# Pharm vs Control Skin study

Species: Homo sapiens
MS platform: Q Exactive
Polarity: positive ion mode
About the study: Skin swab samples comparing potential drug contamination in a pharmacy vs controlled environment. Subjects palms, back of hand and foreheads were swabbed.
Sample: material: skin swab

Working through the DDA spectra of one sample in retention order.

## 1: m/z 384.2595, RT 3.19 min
big peaks (50-100%): 89.060 [C4H9O2+], 133.086 [C6H13O3+] | mid-size peaks (10-50%): 87.044 [C4H7O2+] | small peaks (0-10%): 131.070, 175.097, 177.112 [C8H17O4+]
Interpretation: Likely formula C17H34O8 ([M+NH4]+, ion C17H38NO8+). Class: Organooxygen compounds. (p = 0.90).
Candidates for C17H34O8 [M+NH4]+, with the chance of each: C=C(C)OCCOCCOCCOCCOCCOCCOCCO 0.20 | CC1(C)OCCOCCOCCOCCOCCOCCOCCO1 (in silico) 0.15 | other 0.65

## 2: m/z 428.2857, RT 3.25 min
big peaks (50-100%): 89.060 [C4H9O2+] | mid-size peaks (10-50%): 87.044 [C4H7O2+], 133.086 [C6H13O3+] | small peaks (0-10%): 131.070 [C6H11O3+], 175.097, 177.112 [C8H17O4+]
Interpretation: Likely formula C19H38O9 ([M+NH4]+, ion C19H42NO9+). (p = 0.92)

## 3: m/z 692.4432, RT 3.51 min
big peaks (50-100%): 89.060 [C4H9O2+] | mid-size peaks (10-50%): 87.044 [C4H7O2+], 133.086 [C6H13O3+] | small peaks (0-10%): 73.029, 73.065, 113.060, 131.070 [C6H11O3+], 175.097 [C8H15O4+], 177.112 [C8H17O4+]
Interpretation: Likely formula C31H62O15 ([M+NH4]+, ion C31H66NO15+). (p = 0.98).
Candidates for C31H62O15 [M+NH4]+, with the chance of each: C=CCOCCOCCOCCOCCOCCOCCOCCOCCOCCOCCOCCOCCOCCOCCO 0.26 | CC(C)(C)OC(=O)CCOCCOCCOCCOCCOCCOCCOCCOCCOCCOCCOCCOCCO 0.20 | COC(=O)CCOCCOCCOCCOCCOCCOCCOCCOCCOCCOCCOCCOCCOC(C)C 0.05 | other 0.49

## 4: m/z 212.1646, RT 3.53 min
big peaks (50-100%): 83.086 [C6H11+], 149.133 [C11H17+ (loss of CH5NO2)], 166.159 [C11H20N+ (loss of CH2O2)], 212.164 [C12H22NO2+ (precursor)] | mid-size peaks (10-50%): 55.055 [C4H7+], 57.070 [C4H9+], 67.055 [C5H7+], 69.070 [C5H9+], 71.049 [C4H7O+], 79.054 [C6H7+], 81.070 [C6H9+], 86.060, 93.070 [C7H9+], 95.086 [C7H11+], 97.065 [C6H9O+], 100.076, 107.086 [C8H11+], 109.101 [C8H13+], 111.081 [C7H11O+], 114.091 [C6H12NO+ (loss of C6H10O)], 121.101 [C9H13+ (loss of C3H9NO2)], 135.117 [C10H15+ (loss of C2H7NO2)], 159.117 [C12H15+ (loss of 2 H2O + NH3)], 167.143 [C11H19O+ (loss of CH3NO)], 184.169, 194.154 | small peaks (0-10%): 63.930, 69.067, 83.050 [C5H7O+], 91.054 [C7H7+], 96.081 [C6H10N+], 97.101 [C7H13+], 111.950, 123.116, 125.096 [C8H13O+ (loss of C4H9NO)], 194.126
Interpretation: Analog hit: Dodecanedioic acid | O=C(O)CCCCCCCCCCC(=O)O | [M+H-H2O]+ | delta -0.9840 | +HN -O. That gives C12H22NO2+. The formula is firmer than the structure.

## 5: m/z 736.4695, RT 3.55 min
big peaks (50-100%): 89.060 [C4H9O2+] | mid-size peaks (10-50%): 87.044 [C4H7O2+], 133.086 [C6H13O3+] | small peaks (0-10%): 53.991, 73.029 [C3H5O2+], 91.892, 117.091 [C6H13O2+], 131.070 [C6H11O3+], 146.829, 177.114, 570.340, 684.489
Interpretation: Likely formula C33H66O16 ([M+NH4]+, ion C33H70NO16+). (p = 0.97).
Candidates for C33H66O16 [M+NH4]+, with the chance of each: C=CCOCCOCCOCCOCCOCCOCCOCCOCCOCCOCCOCCOCCOCCOCCOCCO 0.28 | CC(C)(C)OC(=O)CCOCCOCCOCCOCCOCCOCCOCCOCCOCCOCCOCCOCCOCCO 0.08 | OCCOCCOCCOCCOCCOCCOCCOCCOCCOCCOCCOCCOCCOCCOC1CCCCO1 (in silico) 0.04 | other 0.60

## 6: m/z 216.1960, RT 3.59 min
big peaks (50-100%): 83.086 [C6H11+], 163.148 [C12H19+ (loss of 2 H2O + NH3)] | mid-size peaks (10-50%): 55.055 [C4H7+], 57.070 [C4H9+], 69.070 [C5H9+], 81.070 [C6H9+], 93.070 [C7H9+], 95.086 [C7H11+], 97.065 [C6H9O+], 97.101 [C7H13+], 107.086 [C8H11+], 109.101 [C8H13+], 111.081 [C7H11O+], 121.101 [C9H13+ (loss of C3H13NO2)], 125.096, 135.117 [C10H15+ (loss of C2H11NO2)], 181.159 [C12H21O+ (loss of H2O + NH3)], 198.186 [C12H24NO+ (loss of H2O)] | small peaks (0-10%): 57.034, 67.055 [C5H7+], 71.050 [C4H7O+], 71.086 [C5H11+], 79.055 [C6H7+], 83.049, 85.065 [C5H9O+], 85.101 [C6H13+], 86.060 [C4H8NO+], 100.076 [C5H10NO+], 114.092 [C6H12NO+], 115.075 [C6H11O2+], 123.117 [C9H15+ (loss of C3H11NO2)], 124.084, 128.107 [C7H14NO+ (loss of C5H12O)], 139.112 [C9H15O+ (loss of C3H11NO)], 139.148, 216.196 [C12H26NO2+ (precursor)]
Interpretation: The ion is C12H26NO2+. Class: Fatty Acyls. (p = 1.00)

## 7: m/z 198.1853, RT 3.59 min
big peaks (50-100%): 198.185 [C12H24NO+ (precursor)] | mid-size peaks (10-50%): 55.055 [C4H7+], 57.070 [C4H9+], 69.070 [C5H9+], 81.070 [C6H9+], 83.086 [C6H11+], 93.070 [C7H9+], 97.101 [C7H13+], 163.148 [C12H19+ (loss of H2O + NH3)], 181.159 [C12H21O+ (loss of NH3)] | small peaks (0-10%): 71.050 [C4H7O+], 73.875, 85.065 [C5H9O+], 86.061 [C4H8NO+], 91.892, 95.086 [C7H11+], 97.065 [C6H9O+], 100.076 [C5H10NO+ (loss of C7H14)], 107.086 [C8H11+ (loss of C4H13NO)], 109.102 [C8H13+ (loss of C4H11NO)], 110.068, 114.092 [C6H12NO+ (loss of C6H12)], 121.101 [C9H13+ (loss of C3H11NO)], 125.095, 135.117 [C10H15+ (loss of C2H9NO)]
Interpretation: The ion is C12H24NO+. Class: Fatty Acyls. (p = 1.00) May be an in-source fragment of 6.

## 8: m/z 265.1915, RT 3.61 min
big peaks (50-100%): 187.148 [C14H19+ (loss of CH6N2O2)] | mid-size peaks (10-50%): 56.050 [C3H6N+], 61.040, 81.070 [C6H9+], 85.065 [C5H9O+], 93.070 [C7H9+], 95.086 [C7H11+], 105.070 [C8H9+], 107.085 [C8H11+], 110.097 [C7H12N+], 131.086 [C10H11+], 145.101 [C11H13+], 153.103 [C8H13N2O+], 161.133 [C12H17+], 173.060, 205.159 [C14H21O+ (loss of CH4N2O)], 222.185 [C14H24NO+ (loss of HNCO)], 265.191 [C15H25N2O2+ (precursor)] | small peaks (0-10%): 79.054 [C6H7+], 91.054 [C7H7+], 95.049, 98.096 [C6H12N+], 99.044 [C5H7O2+], 99.055 [C4H7N2O+], 109.065 [C7H9O+], 111.081 [C7H11O+], 117.070 [C9H9+], 119.086 [C9H11+], 133.101 [C10H13+], 145.065 [C10H9O+], 147.117 [C11H15+], 159.117 [C12H15+], 204.175 [C14H22N+ (loss of CH3NO2)], 205.086, 207.102, 247.135
Interpretation: Ion formula probably C15H25N2O2+. Another ion of the same compound would help confirm this. (p = 0.70)

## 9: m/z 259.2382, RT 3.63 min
big peaks (50-100%): 198.185 [C12H24NO+ (loss of C2H7NO)] | mid-size peaks (10-50%): 99.044 [C5H7O2+], 242.212 [C14H28NO2+ (loss of NH3)], 259.238 [C14H31N2O2+ (precursor)] | small peaks (0-10%): 71.050
Interpretation: Likely formula C14H30N2O2 ([M+H]+, ion C14H31N2O2+). (p = 0.98).
Candidates for C14H30N2O2 [M+H]+, with the chance of each: N-[2-(2-hydroxyethylamino)ethyl]decanamide, CCCCCCCCCC(=O)NCCNCCO 0.15 | other 0.85

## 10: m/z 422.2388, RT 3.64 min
big peaks (50-100%): 227.128 [C12H19O4+], 387.202 [C19H31O8+ (loss of H2O + NH3)] | mid-size peaks (10-50%): 69.070 [C5H9+], 97.101 [C7H13+], 125.096 [C8H13O+], 143.071 [C7H11O3+], 189.113 [C9H17O4+], 199.097 [C10H15O4+], 217.108 [C10H17O5+], 229.143 [C12H21O4+], 245.139 [C12H21O5+] | small peaks (0-10%): 55.055, 67.055 [C5H7+], 69.034, 79.055 [C6H7+], 81.070, 83.086 [C6H11+], 93.070, 97.065 [C6H9O+], 107.086 [C8H11+], 109.101 [C8H13+], 115.075, 125.060 [C7H9O2+], 135.081, 153.091 [C9H13O2+], 159.117, 161.082 [C7H13O4+], 171.102 [C9H15O3+], 173.118, 177.126, 179.144, 227.151, 269.175 [C15H25O4+], 351.252, 369.192 [C19H29O7+ (loss of 2 H2O + NH3)]
Interpretation: Ion formula probably C19H36NO9+.

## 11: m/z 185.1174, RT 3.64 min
big peaks (50-100%): 83.086 [C6H11+] | mid-size peaks (10-50%): 55.055 [C4H7+], 69.070 [C5H9+], 93.070 [C7H9+ (loss of C3H8O3)], 111.081 [C7H11O+ (loss of C3H6O2)] | small peaks (0-10%): 55.018 [C3H3O+], 67.055 [C5H7+], 79.054 [C6H7+], 95.086 [C7H11+ (loss of C3H6O3)], 97.065 [C6H9O+ (loss of C4H8O2)], 97.101 [C7H13+ (loss of C3H4O3)], 121.065 [C8H9O+ (loss of C2H8O2)], 129.091, 139.076 [C8H11O2+ (loss of C2H6O)], 157.086 [C8H13O3+ (loss of C2H4)]
Interpretation: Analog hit: Suberic acid | O=C(O)CCCCCCC(=O)O | [M+H-H2O]+ | delta +28.0313 | +C2H4. That gives C10H17O3+. Reads as C2H4 more (chain two carbons longer, or two methyls). Treat the relationship as a lead only.

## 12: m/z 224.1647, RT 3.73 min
big peaks (50-100%): 134.097 [C9H12N+ (loss of C4H10O2)], 143.107 [C8H15O2+ (loss of C5H7N)] | mid-size peaks (10-50%): 107.086 [C8H11+], 125.096 [C8H13O+ (loss of C5H9NO)], 146.096 [C10H12N+ (loss of C3H10O2)], 188.143 [C13H18N+ (loss of 2 H2O)], 206.154 [C13H20NO+ (loss of H2O)] | small peaks (0-10%): 55.055, 71.050 [C4H7O+], 83.049, 83.086, 85.065 [C5H9O+], 91.054, 93.070, 97.101 [C7H13+], 108.081 [C7H10N+], 117.070, 122.096 [C8H12N+], 136.112 [C9H14N+ (loss of C4H8O2)], 148.112, 224.165 [C13H22NO2+ (precursor)]
Interpretation: The ion is C13H22NO2+. (p = 1.00)

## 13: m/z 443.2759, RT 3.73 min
big peaks (50-100%): 154.123 [C9H16NO+] | mid-size peaks (10-50%): 56.050 [C3H6N+], 67.055 [C5H7+], 109.101 [C8H13+], 137.096 [C9H13O+], 228.160 [C12H22NO3+], 229.144 [C12H21O4+], 400.271 [C21H38NO6+ (loss of HNCO)] | small peaks (0-10%): 69.070 [C5H9+], 71.049 [C4H7O+], 71.093, 81.070 [C6H9+], 91.054, 93.070 [C7H9+], 95.086 [C7H11+], 97.101 [C7H13+], 107.085 [C8H11+], 119.085 [C9H11+], 123.080, 125.096 [C8H13O+], 135.082, 141.126, 153.091 [C9H13O2+], 155.107 [C9H15O2+], 172.133 [C9H18NO2+], 173.117 [C9H17O3+], 215.140, 232.926, 246.171 [C12H24NO4+], 354.337, 365.233 [C21H33O5+ (loss of CH6N2O2)], 382.260 [C21H36NO5+ (loss of CH3NO2)], 414.353, 414.408, 425.262
Interpretation: Likely formula C22H38N2O7 ([M+H]+, ion C22H39N2O7+). (p = 0.92)

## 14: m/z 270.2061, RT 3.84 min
big peaks (50-100%): 170.118 [C9H16NO2+] | mid-size peaks (10-50%): 100.112 [C6H14N+], 124.112 [C8H14N+], 152.107 [C9H14NO+], 252.196 [C15H26NO2+ (loss of H2O)] | small peaks (0-10%): 79.055, 83.086 [C6H11+], 98.097, 107.085 [C8H11+], 125.097, 135.081, 142.123, 270.207 [C15H28NO3+ (precursor)]
Interpretation: Likely formula C15H27NO3 ([M+H]+, ion C15H28NO3+). (p = 0.98)

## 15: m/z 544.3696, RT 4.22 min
big peaks (50-100%): 171.138 [C10H19O2+] | mid-size peaks (10-50%): 89.060 [C4H9O2+], 133.086 [C6H13O3+] | small peaks (0-10%): 57.034, 91.891, 91.951, 101.060, 145.086, 299.006, 312.662
Interpretation: Likely formula C25H50O11 ([M+NH4]+, ion C25H54NO11+). Class: Glycerolipids. (p = 0.99).
Candidates for C25H50O11 [M+NH4]+, with the chance of each: CCCCCCCC(=O)OCCOCCOCCOCC(O)COCCOCCOCCOCCO (in silico) 0.14 | CCCCCCCC(=O)OCCOCC(O)COCCOCCOCCOCCOCCOCCO (in silico) 0.04 | CCCCCCCC(=O)OCCOCCOCCOCCOCC(O)COCCOCCOCCO (in silico) 0.03 | other 0.79

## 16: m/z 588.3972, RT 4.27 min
big peaks (50-100%): 171.138 [C10H19O2+] | mid-size peaks (10-50%): 89.060 [C4H9O2+], 133.087 [C6H13O3+] | small peaks (0-10%): 101.060 [C5H9O2+], 301.042, 453.702
Interpretation: Likely formula C27H54O12 ([M+NH4]+, ion C27H58NO12+). Class: Glycerolipids. (p = 0.99).
Candidates for C27H54O12 [M+NH4]+, with the chance of each: CCCCCCCC(=O)OCCOCCOCCOCCOCC(O)COCCOCCOCCOCCO 0.48 | CCCCCCCC(=O)OCCOCCOCCOCCOCCOCCOCCOCCOCC(O)CO 0.08 | other 0.44

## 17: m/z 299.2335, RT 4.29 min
big peaks (50-100%): 127.087 [C6H11N2O+], 128.071 [C6H10NO2+] | mid-size peaks (10-50%): 145.097 [C6H13N2O2+], 198.185 | small peaks (0-10%): 57.070 [C4H9+], 67.055 [C5H7+], 71.086 [C5H11+], 81.070 [C6H9+], 85.101 [C6H13+], 95.086 [C7H11+], 99.080, 109.065, 109.102, 123.081, 125.097, 137.095, 139.075, 240.233, 281.223 [C16H29N2O2+ (loss of H2O)], 299.234 [C16H31N2O3+ (precursor)]
Interpretation: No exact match. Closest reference: Gln-C10:0, CCCCCCCCCC(=O)NC(CCC(N)=O)C(=O)O ([M+H]+ 301.2122), shifted by -1.9793 (+CH2 -O). Likely C16H30N2O3, observed as [M+H]+. The link is tentative.

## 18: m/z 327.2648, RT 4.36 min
big peaks (50-100%): 100.076 [C5H10NO+] | mid-size peaks (10-50%): 210.185 [C13H24NO+], 327.264 [C18H35N2O3+ (precursor)] | small peaks (0-10%): 55.055 [C4H7+], 67.055 [C5H7+], 71.086, 72.081, 73.065, 81.070 [C6H9+], 93.070 [C7H9+], 95.086 [C7H11+], 99.044 [C5H7O2+], 99.081, 107.086 [C8H11+], 109.065, 109.101 [C8H13+], 111.044, 111.081, 121.101, 123.081 [C8H11O+], 125.096, 133.100, 193.122, 282.243 [C17H32NO2+ (loss of CH3NO)], 291.194, 299.270, 310.239, 312.668
Interpretation: The ion is C18H35N2O3+. (p = 0.94)
